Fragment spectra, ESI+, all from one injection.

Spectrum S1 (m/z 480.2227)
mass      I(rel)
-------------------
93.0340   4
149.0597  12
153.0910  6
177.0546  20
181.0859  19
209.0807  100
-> C24H34NO9+; most likely C24H30O9 as [M+NH4]+. No structure assigned. Confidence 0.96. RT = 4.0 min.
Fragment ions: 93.0340: C6H5O+ | 149.0597: C9H9O2+ | 153.0910: C9H13O2+ | 177.0546: C10H9O3+ | 181.0859: C10H13O3+ | 209.0807: C11H13O4+

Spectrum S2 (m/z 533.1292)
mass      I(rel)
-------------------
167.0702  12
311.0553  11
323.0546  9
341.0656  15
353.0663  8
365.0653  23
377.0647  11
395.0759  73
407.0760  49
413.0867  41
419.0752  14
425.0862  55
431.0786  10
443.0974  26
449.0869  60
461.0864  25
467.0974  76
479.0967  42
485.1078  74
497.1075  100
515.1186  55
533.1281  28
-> Composition C25H25O13+; not identified further. Class: Flavonoids. Confidence 1.00. RT = 4.1 min.
Fragment ions: 167.0702: C9H11O3+ | 311.0553: C17H11O6+ | 323.0546: C18H11O6+ | 341.0656: C18H13O7+ loss of C7H12O6 | 353.0663: C19H13O7+ loss of C6H12O6 | 365.0653: C20H13O7+ loss of C5H12O6 | 395.0759: C21H15O8+ loss of C4H10O5 | 407.0760: C22H15O8+ loss of C3H10O5 | 413.0867: C21H17O9+ loss of C4H8O4 | 419.0752: C23H15O8+ loss of C2H10O5 | 425.0862: C22H17O9+ loss of C3H8O4 | 431.0786: C24H15O8+ loss of CH10O5 | 443.0974: C22H19O10+ loss of C3H6O3 | 449.0869: C24H17O9+ loss of CH8O4 | 461.0864: C25H17O9+ loss of H8O4 | 467.0974: C24H19O10+ loss of CH6O3 | 479.0967: C25H19O10+ loss of 3 H2O | 485.1078: C24H21O11+ loss of CH4O2 | 497.1075: C25H21O11+ loss of 2 H2O | 515.1186: C25H23O12+ loss of H2O | 533.1281: C25H25O13+ (precursor)

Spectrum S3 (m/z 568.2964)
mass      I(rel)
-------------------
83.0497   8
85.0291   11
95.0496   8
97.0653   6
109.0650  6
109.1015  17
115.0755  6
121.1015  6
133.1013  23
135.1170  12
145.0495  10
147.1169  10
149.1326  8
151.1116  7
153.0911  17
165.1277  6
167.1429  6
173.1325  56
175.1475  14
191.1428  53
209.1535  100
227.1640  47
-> C25H46NO13+; most likely C25H42O13 as [M+NH4]+. No structure assigned. Confidence 0.99. RT = 3.3 min.
Fragment ions: 83.0497: C5H7O+ | 85.0291: C4H5O2+ | 95.0496: C6H7O+ | 97.0653: C6H9O+ | 109.0650: C7H9O+ | 109.1015: C8H13+ | 115.0755: C6H11O2+ | 121.1015: C9H13+ | 133.1013: C10H13+ | 135.1170: C10H15+ | 145.0495: C6H9O4+ | 147.1169: C11H15+ | 149.1326: C11H17+ | 151.1116: C10H15O+ | 153.0911: C9H13O2+ | 165.1277: C11H17O+ | 167.1429: C11H19O+ | 173.1325: C13H17+ | 175.1475: C13H19+ | 191.1428: C13H19O+ | 209.1535: C13H21O2+ | 227.1640: C13H23O3+

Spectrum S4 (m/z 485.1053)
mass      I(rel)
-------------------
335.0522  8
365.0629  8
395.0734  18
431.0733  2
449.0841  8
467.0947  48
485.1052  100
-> Composition C22H22NaO11+; not identified further. Confidence 0.99. RT = 4.2 min.
Fragment ions: 335.0522: C17H12NaO6+ loss of C5H10O5 | 365.0629: C18H14NaO7+ loss of C4H8O4 | 395.0734: C19H16NaO8+ loss of C3H6O3 | 467.0947: C22H20NaO10+ loss of H2O | 485.1052: C22H22NaO11+ (precursor)

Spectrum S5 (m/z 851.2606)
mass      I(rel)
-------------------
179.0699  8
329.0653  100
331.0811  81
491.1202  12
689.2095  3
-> C39H47O21+; most likely C39H46O21 as [M+H]+. No structure assigned. Class: Flavonoids. Confidence 0.91. RT = 4.5 min.
Fragment ions: 179.0699: C10H11O3+ | 329.0653: C17H13O7+ | 331.0811: C17H15O7+ | 491.1202: C23H23O12+

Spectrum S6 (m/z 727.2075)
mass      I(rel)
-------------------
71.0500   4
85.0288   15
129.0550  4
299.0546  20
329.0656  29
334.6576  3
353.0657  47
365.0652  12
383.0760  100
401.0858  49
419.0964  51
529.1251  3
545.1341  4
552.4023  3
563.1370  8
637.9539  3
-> C32H39O19+; most likely C32H38O19 as [M+H]+. No structure assigned. Class: Flavonoids. Confidence 0.98. RT = 3.9 min.
Fragment ions: 71.0500: C4H7O+ | 85.0288: C4H5O2+ | 129.0550: C6H9O3+ | 299.0546: C16H11O6+ | 329.0656: C17H13O7+ | 353.0657: C19H13O7+ | 365.0652: C20H13O7+ | 383.0760: C20H15O8+ | 401.0858: C20H17O9+ | 419.0964: C20H19O10+
Ranked candidates for C32H38O19 [M+H]+: CC1OC(OC2C(Oc3cc4oc(-c5ccc(O)c(O)c5)cc(=O)c4c(O)c3C3OCC(O)C(O)C3O)OC(CO)C(O)C2O)C(O)C(O)C1O (in silico), p=12% | not listed, p=88%

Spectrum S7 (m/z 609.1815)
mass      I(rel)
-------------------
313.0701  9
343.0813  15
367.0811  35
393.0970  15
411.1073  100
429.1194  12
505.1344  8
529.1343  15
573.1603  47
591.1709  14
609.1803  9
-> C28H33O15+; most likely C28H32O15 as [M+H]+. No structure assigned. Class: Flavonoids. Confidence 0.95. RT = 4.0 min.
Fragment ions: 313.0701: C17H13O6+ | 343.0813: C18H15O7+ | 367.0811: C20H15O7+ | 411.1073: C22H19O8+ loss of C6H14O7 | 429.1194: C22H21O9+ loss of C6H12O6 | 505.1344: C24H25O12+ loss of C4H8O3 | 529.1343: C26H25O12+ loss of C2H8O3 | 573.1603: C28H29O13+ loss of 2 H2O | 591.1709: C28H31O14+ loss of H2O | 609.1803: C28H33O15+ (precursor)

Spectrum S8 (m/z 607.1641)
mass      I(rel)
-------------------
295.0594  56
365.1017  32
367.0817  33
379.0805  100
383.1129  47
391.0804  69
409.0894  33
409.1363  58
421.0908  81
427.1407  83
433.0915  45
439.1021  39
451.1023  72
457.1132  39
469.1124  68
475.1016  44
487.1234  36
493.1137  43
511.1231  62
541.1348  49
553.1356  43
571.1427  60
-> C28H31O15+; most likely C28H30O15 as [M+H]+. No structure assigned. Class: Flavonoids. Confidence 0.95. RT = 4.3 min.
Fragment ions: 295.0594: C17H11O5+ | 365.1017: C21H17O6+ | 367.0817: C20H15O7+ | 379.0805: C21H15O7+ | 383.1129: C21H19O7+ | 409.1363: C16H25O12+ loss of C12H6O3 | 427.1407: C23H23O8+ loss of C5H8O7 | 439.1021: C23H19O9+ loss of C5H12O6 | 457.1132: C23H21O10+ loss of C5H10O5 | 469.1124: C24H21O10+ loss of C4H10O5 | 475.1016: C26H19O9+ loss of C2H12O6 | 487.1234: C24H23O11+ loss of C4H8O4 | 493.1137: C26H21O10+ loss of C2H10O5 | 511.1231: C26H23O11+ loss of C2H8O4 | 541.1348: C27H25O12+ loss of CH6O3 | 553.1356: C28H25O12+ loss of 3 H2O | 571.1427: C28H27O13+ loss of 2 H2O

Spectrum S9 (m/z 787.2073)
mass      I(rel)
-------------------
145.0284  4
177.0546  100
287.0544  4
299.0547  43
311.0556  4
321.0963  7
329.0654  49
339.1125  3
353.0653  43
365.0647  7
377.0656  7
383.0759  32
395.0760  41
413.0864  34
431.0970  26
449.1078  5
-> [M+H]+ of C37H38O19: COc1cc(C=CC(=O)OCC2OC(OC3C(c4c(O)cc5oc(-c6ccc(O)c(O)c6)cc(=O)c5c4O)OC(CO)C(O)C3O)C(O)C(O)C2O)ccc1O, or an isomer much like it. Class: Flavonoids. Confidence 0.98. RT = 4.3 min.
Fragment ions: 145.0284: C9H5O2+ | 177.0546: C10H9O3+ | 287.0544: C15H11O6+ | 299.0547: C16H11O6+ | 321.0963: C16H17O7+ | 329.0654: C17H13O7+ | 353.0653: C19H13O7+ | 365.0647: C20H13O7+ | 377.0656: C21H13O7+ | 383.0759: C20H15O8+ | 395.0760: C21H15O8+ | 413.0864: C21H17O9+ | 431.0970: C21H19O10+ | 449.1078: C21H21O11+
Ranked candidates for C37H38O19 [M+H]+: COc1cc(C=CC(=O)OCC2OC(OC3C(c4c(O)cc5oc(-c6ccc(O)c(O)c6)cc(=O)c5c4O)OC(CO)C(O)C3O)C(O)C(O)C2O)ccc1O, p=19% | 7-O-(6-feruoylglucosyl)isoorientin, COc1cc(C=CC(=O)OCC2OC(Oc3cc4oc(-c5ccc(O)c(O)c5)cc(=O)c4c(O)c3C3OC(CO)C(O)C(O)C3O)C(O)C(O)C2O)ccc1O, p=8% | not listed, p=73%

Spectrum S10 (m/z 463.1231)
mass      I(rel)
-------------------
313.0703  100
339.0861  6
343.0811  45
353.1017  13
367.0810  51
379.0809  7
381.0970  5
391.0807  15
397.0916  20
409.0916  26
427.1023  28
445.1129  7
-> Composition C22H23O11+; not identified further. Class: Flavonoids. Confidence 1.00. RT = 4.1 min.
Fragment ions: 313.0703: C17H13O6+ loss of C5H10O5 | 339.0861: C19H15O6+ loss of C3H8O5 | 343.0811: C18H15O7+ loss of C4H8O4 | 353.1017: C20H17O6+ loss of C2H6O5 | 367.0810: C20H15O7+ loss of C2H8O4 | 379.0809: C21H15O7+ loss of CH8O4 | 381.0970: C21H17O7+ loss of CH6O4 | 391.0807: C22H15O7+ loss of H8O4 | 397.0916: C21H17O8+ loss of CH6O3 | 409.0916: C22H17O8+ loss of 3 H2O | 427.1023: C22H19O9+ loss of 2 H2O | 445.1129: C22H21O10+ loss of H2O

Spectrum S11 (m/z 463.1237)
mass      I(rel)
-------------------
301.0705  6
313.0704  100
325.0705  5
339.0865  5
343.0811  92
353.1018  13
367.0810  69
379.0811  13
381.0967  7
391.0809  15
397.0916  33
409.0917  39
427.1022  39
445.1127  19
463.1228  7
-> Composition C22H23O11+; not identified further. Class: Flavonoids. Confidence 1.00. RT = 4.5 min.
Fragment ions: 301.0705: C16H13O6+ loss of C6H10O5 | 313.0704: C17H13O6+ loss of C5H10O5 | 325.0705: C18H13O6+ loss of C4H10O5 | 339.0865: C19H15O6+ loss of C3H8O5 | 343.0811: C18H15O7+ loss of C4H8O4 | 353.1018: C20H17O6+ loss of C2H6O5 | 367.0810: C20H15O7+ loss of C2H8O4 | 379.0811: C21H15O7+ loss of CH8O4 | 381.0967: C21H17O7+ loss of CH6O4 | 391.0809: C22H15O7+ loss of H8O4 | 397.0916: C21H17O8+ loss of CH6O3 | 409.0917: C22H17O8+ loss of 3 H2O | 427.1022: C22H19O9+ loss of 2 H2O | 445.1127: C22H21O10+ loss of H2O | 463.1228: C22H23O11+ (precursor)

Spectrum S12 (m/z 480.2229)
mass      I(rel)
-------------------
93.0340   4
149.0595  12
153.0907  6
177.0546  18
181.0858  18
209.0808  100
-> C24H34NO9+; most likely C24H30O9 as [M+NH4]+. No structure assigned. Confidence 0.96. RT = 2.1 min.
Fragment ions: 149.0595: C9H9O2+ | 153.0907: C9H13O2+ | 177.0546: C10H9O3+ | 181.0858: C10H13O3+ | 209.0808: C11H13O4+

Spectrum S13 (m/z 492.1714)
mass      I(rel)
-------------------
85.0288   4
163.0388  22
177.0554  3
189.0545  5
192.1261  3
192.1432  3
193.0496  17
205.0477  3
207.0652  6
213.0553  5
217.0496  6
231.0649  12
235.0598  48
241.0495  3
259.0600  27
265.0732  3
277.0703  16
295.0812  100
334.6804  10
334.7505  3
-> C20H30NO13+; most likely C20H26O13 as [M+NH4]+. No structure assigned. Confidence 0.98. RT = 2.7 min.
Fragment ions: 85.0288: C4H5O2+ | 163.0388: C9H7O3+ | 189.0545: C11H9O3+ | 193.0496: C10H9O4+ | 207.0652: C11H11O4+ | 213.0553: C13H9O3+ | 217.0496: C12H9O4+ | 231.0649: C13H11O4+ | 235.0598: C12H11O5+ | 259.0600: C14H11O5+ | 295.0812: C14H15O7+ loss of C6H15NO6

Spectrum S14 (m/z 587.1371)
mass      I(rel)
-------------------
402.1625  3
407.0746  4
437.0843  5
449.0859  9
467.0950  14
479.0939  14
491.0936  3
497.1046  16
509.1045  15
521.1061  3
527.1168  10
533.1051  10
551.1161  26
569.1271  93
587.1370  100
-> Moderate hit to Schaftoside, OC1C(c2c(O)c(C3OCC(O)C(O)C3O)c3oc(-c4ccc(O)cc4)cc(=O)c3c2O)OC(CO)C(O)C1O; C26H28O14 as [M+Na]+. The formula is firmer than the structure. Alternative with the same formula: Isoschaftoside (O=c1cc(-c2ccc(O)cc2)oc2c(C3OC(CO)C(O)C(O)C3O)c(O)c(C3OCC(O)C(O)C3O)c(O)c12). (Phenylpropanoids and polyketides / Flavonoids). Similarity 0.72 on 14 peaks. RT = 4.0 min.
Fragment ions: 407.0746: C20H16NaO8+ loss of C6H12O6 | 437.0843: C21H18NaO9+ loss of C5H10O5 | 467.0950: C22H20NaO10+ loss of C4H8O4 | 479.0939: C23H20NaO10+ loss of C3H8O4 | 497.1046: C23H22NaO11+ loss of C3H6O3 | 509.1045: C24H22NaO11+ loss of C2H6O3 | 527.1168: C24H24NaO12+ loss of C2H4O2 | 569.1271: C26H26NaO13+ loss of H2O | 587.1370: C26H28NaO14+ (precursor)

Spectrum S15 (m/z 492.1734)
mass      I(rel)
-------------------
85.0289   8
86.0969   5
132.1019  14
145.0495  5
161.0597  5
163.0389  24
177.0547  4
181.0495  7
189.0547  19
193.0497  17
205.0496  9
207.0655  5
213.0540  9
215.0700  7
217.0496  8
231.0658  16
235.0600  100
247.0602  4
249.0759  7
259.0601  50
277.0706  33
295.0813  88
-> C20H30NO13+; most likely C20H26O13 as [M+NH4]+. No structure assigned. Confidence 0.99. RT = 1.9 min.
Fragment ions: 85.0289: C4H5O2+ | 145.0495: C6H9O4+ | 161.0597: C10H9O2+ | 163.0389: C9H7O3+ | 177.0547: C10H9O3+ | 181.0495: C9H9O4+ | 189.0547: C11H9O3+ | 193.0497: C10H9O4+ | 205.0496: C11H9O4+ | 207.0655: C11H11O4+ | 213.0540: C13H9O3+ | 215.0700: C13H11O3+ | 217.0496: C12H9O4+ | 231.0658: C13H11O4+ | 235.0600: C12H11O5+ | 247.0602: C13H11O5+ | 249.0759: C13H13O5+ | 259.0601: C14H11O5+ | 295.0813: C14H15O7+ loss of C6H15NO6

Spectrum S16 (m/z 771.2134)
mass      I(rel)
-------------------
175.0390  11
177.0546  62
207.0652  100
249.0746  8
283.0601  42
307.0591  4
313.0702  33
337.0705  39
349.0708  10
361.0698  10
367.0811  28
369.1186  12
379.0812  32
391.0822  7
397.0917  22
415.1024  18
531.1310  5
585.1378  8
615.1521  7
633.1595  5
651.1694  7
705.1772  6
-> Composition C37H39O18+; not identified further. Class: Flavonoids. Confidence 1.00. RT = 4.5 min.
Fragment ions: 175.0390: C10H7O3+ | 177.0546: C10H9O3+ | 207.0652: C11H11O4+ | 283.0601: C16H11O5+ | 307.0591: C18H11O5+ | 313.0702: C17H13O6+ | 337.0705: C19H13O6+ | 349.0708: C20H13O6+ | 361.0698: C21H13O6+ | 367.0811: C20H15O7+ | 369.1186: C17H21O9+ | 379.0812: C21H15O7+ | 391.0822: C22H15O7+ | 397.0917: C21H17O8+ | 415.1024: C21H19O9+ | 531.1310: C29H23O10+ | 633.1595: C33H29O13+ loss of C4H10O5 | 651.1694: C33H31O14+ loss of C4H8O4

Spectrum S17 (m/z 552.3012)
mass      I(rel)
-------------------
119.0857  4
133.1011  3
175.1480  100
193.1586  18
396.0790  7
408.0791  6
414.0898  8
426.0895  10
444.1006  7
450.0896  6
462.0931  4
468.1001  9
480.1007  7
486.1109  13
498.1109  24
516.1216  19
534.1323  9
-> C25H46NO12+; most likely C25H42O12 as [M+NH4]+. No structure assigned. Confidence 0.99. RT = 3.9 min.
Fragment ions: 175.1480: C13H19+ | 193.1586: C13H21O+

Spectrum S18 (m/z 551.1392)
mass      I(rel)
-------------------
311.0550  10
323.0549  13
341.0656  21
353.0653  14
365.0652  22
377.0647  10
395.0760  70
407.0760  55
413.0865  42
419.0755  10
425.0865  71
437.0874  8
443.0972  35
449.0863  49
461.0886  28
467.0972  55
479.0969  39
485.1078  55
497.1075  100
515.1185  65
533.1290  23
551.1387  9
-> C25H27O14+; most likely C25H26O14 as [M+H]+. No structure assigned. Class: Flavonoids. Confidence 0.99. RT = 4.0 min.
Fragment ions: 311.0550: C17H11O6+ | 323.0549: C18H11O6+ | 341.0656: C18H13O7+ | 353.0653: C19H13O7+ loss of C6H14O7 | 407.0760: C22H15O8+ loss of C3H12O6 | 413.0865: C21H17O9+ loss of C4H10O5 | 419.0755: C23H15O8+ loss of C2H12O6 | 425.0865: C22H17O9+ loss of C3H10O5 | 437.0874: C23H17O9+ loss of C2H10O5 | 443.0972: C22H19O10+ loss of C3H8O4 | 449.0863: C24H17O9+ loss of CH10O5 | 461.0886: C25H17O9+ loss of H10O5 | 467.0972: C24H19O10+ loss of CH8O4 | 479.0969: C25H19O10+ loss of H8O4 | 485.1078: C24H21O11+ loss of CH6O3 | 497.1075: C25H21O11+ loss of 3 H2O | 515.1185: C25H23O12+ loss of 2 H2O | 533.1290: C25H25O13+ loss of H2O | 551.1387: C25H27O14+ (precursor)
Ranked candidates for C25H26O14 [M+H]+: 6,8-Di-C-arabionopyranosylluteolin, O=c1cc(-c2ccc(O)c(O)c2)oc2c(C3OCC(O)C(O)C3O)c(O)c(C3OCC(O)C(O)C3O)c(O)c12, p=20% | not listed, p=80%

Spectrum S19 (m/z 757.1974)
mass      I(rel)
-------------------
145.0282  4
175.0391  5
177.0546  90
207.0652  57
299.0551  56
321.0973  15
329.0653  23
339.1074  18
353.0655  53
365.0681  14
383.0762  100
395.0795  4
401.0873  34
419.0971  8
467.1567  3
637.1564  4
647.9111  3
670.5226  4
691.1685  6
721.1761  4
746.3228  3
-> C36H37O18+; most likely C36H36O18 as [M+H]+. No structure assigned. Class: Flavonoids. Confidence 0.99. RT = 4.4 min.
Fragment ions: 145.0282: C9H5O2+ | 175.0391: C10H7O3+ | 177.0546: C10H9O3+ | 207.0652: C11H11O4+ | 299.0551: C16H11O6+ | 321.0973: C16H17O7+ | 329.0653: C17H13O7+ | 339.1074: C16H19O8+ | 353.0655: C19H13O7+ | 383.0762: C20H15O8+ | 401.0873: C20H17O9+ | 419.0971: C20H19O10+ | 637.1564: C32H29O14+ loss of C4H8O4 | 691.1685: C35H31O15+ loss of CH6O3

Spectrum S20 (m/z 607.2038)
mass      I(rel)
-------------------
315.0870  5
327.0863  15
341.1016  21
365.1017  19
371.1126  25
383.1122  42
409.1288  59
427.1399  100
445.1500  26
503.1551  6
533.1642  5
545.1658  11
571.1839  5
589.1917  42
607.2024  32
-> C29H35O14+; most likely C29H34O14 as [M+H]+. No structure assigned. Class: Flavonoids. Confidence 0.99. RT = 4.4 min.
Fragment ions: 315.0870: C17H15O6+ | 327.0863: C18H15O6+ | 341.1016: C19H17O6+ | 365.1017: C21H17O6+ | 371.1126: C20H19O7+ | 383.1122: C21H19O7+ | 409.1288: C23H21O7+ loss of C6H14O7 | 427.1399: C23H23O8+ loss of C6H12O6 | 445.1500: C23H25O9+ loss of C6H10O5 | 503.1551: C25H27O11+ loss of C4H8O3 | 533.1642: C26H29O12+ loss of C3H6O2 | 545.1658: C27H29O12+ loss of C2H6O2 | 571.1839: C29H31O12+ loss of 2 H2O | 589.1917: C29H33O13+ loss of H2O | 607.2024: C29H35O14+ (precursor)

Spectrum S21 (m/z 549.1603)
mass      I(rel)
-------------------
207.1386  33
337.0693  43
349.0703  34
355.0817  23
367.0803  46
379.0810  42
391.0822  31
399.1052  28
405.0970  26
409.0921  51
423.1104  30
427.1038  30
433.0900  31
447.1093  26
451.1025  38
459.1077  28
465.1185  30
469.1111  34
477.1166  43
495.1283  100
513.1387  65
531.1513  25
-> C26H29O13+; most likely C26H28O13 as [M+H]+. No structure assigned. Class: Flavonoids. Confidence 0.96. RT = 4.5 min.
Fragment ions: 207.1386: C13H19O2+ | 337.0693: C19H13O6+ | 355.0817: C19H15O7+ loss of C7H14O6 | 367.0803: C20H15O7+ loss of C6H14O6 | 405.0970: C23H17O7+ loss of C3H12O6 | 427.1038: C22H19O9+ loss of C4H10O4 | 433.0900: C24H17O8+ loss of C2H12O5 | 447.1093: C25H19O8+ loss of CH10O5 | 451.1025: C24H19O9+ loss of C2H10O4 | 459.1077: C26H19O8+ loss of H10O5 | 465.1185: C25H21O9+ loss of CH8O4 | 469.1111: C24H21O10+ loss of C2H8O3 | 477.1166: C26H21O9+ loss of H8O4 | 495.1283: C26H23O10+ loss of 3 H2O | 513.1387: C26H25O11+ loss of 2 H2O | 531.1513: C26H27O12+ loss of H2O

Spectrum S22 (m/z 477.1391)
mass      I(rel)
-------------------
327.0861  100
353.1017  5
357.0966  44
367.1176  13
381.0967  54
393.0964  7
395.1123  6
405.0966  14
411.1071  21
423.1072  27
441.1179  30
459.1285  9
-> C23H25O11+; most likely C23H24O11 as [M+H]+. No structure assigned. Class: Flavonoids. Confidence 1.00. RT = 4.6 min.
Fragment ions: 327.0861: C18H15O6+ loss of C5H10O5 | 353.1017: C20H17O6+ loss of C3H8O5 | 357.0966: C19H17O7+ loss of C4H8O4 | 367.1176: C21H19O6+ loss of C2H6O5 | 381.0967: C21H17O7+ loss of C2H8O4 | 393.0964: C22H17O7+ loss of CH8O4 | 395.1123: C22H19O7+ loss of CH6O4 | 405.0966: C23H17O7+ loss of H8O4 | 411.1071: C22H19O8+ loss of CH6O3 | 423.1072: C23H19O8+ loss of 3 H2O | 441.1179: C23H21O9+ loss of 2 H2O | 459.1285: C23H23O10+ loss of H2O

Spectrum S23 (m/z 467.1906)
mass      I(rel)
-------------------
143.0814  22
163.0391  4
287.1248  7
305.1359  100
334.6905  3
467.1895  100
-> C21H32NaO10+; most likely C21H32O10 as [M+Na]+. No structure assigned. Confidence 0.94. RT = 3.2 min.
Fragment ions: 287.1248: C15H20NaO4+ loss of C6H12O6 | 305.1359: C15H22NaO5+ loss of C6H10O5 | 467.1895: C21H32NaO10+ (precursor)

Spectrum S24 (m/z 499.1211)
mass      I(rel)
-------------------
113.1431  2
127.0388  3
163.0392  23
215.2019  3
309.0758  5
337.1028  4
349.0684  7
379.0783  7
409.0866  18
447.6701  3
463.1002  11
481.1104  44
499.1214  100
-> C23H24NaO11+; most likely C23H24O11 as [M+Na]+. No structure assigned. Confidence 0.97. RT = 4.6 min.
Fragment ions: 127.0388: C6H7O3+ | 163.0392: C9H7O3+ | 309.0758: C18H13O5+ loss of C5H11NaO6 | 349.0684: C18H14NaO6+ loss of C5H10O5 | 379.0783: C19H16NaO7+ loss of C4H8O4 | 481.1104: C23H22NaO10+ loss of H2O | 499.1214: C23H24NaO11+ (precursor)

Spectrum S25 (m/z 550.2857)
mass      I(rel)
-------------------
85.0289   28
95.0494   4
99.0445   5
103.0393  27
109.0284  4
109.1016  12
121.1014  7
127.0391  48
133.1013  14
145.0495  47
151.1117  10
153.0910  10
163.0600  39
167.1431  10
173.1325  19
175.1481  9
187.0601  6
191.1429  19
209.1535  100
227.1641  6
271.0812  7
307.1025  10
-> C25H44NO12+; most likely C25H40O12 as [M+NH4]+. No structure assigned. Confidence 0.99. RT = 4.3 min.
Fragment ions: 85.0289: C4H5O2+ | 95.0494: C6H7O+ | 99.0445: C5H7O2+ | 103.0393: C4H7O3+ | 109.0284: C6H5O2+ | 109.1016: C8H13+ | 121.1014: C9H13+ | 127.0391: C6H7O3+ | 133.1013: C10H13+ | 145.0495: C6H9O4+ | 151.1117: C10H15O+ | 153.0910: C9H13O2+ | 163.0600: C6H11O5+ | 167.1431: C11H19O+ | 173.1325: C13H17+ | 175.1481: C13H19+ | 187.0601: C8H11O5+ | 191.1429: C13H19O+ | 209.1535: C13H21O2+ | 227.1641: C13H23O3+ | 271.0812: C12H15O7+ | 307.1025: C12H19O9+

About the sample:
Sample origin: Saccharum officinarum
Instrument: Orbitrap Fusion
Setting: botanical garden, adult live plants
Material: leaf
Data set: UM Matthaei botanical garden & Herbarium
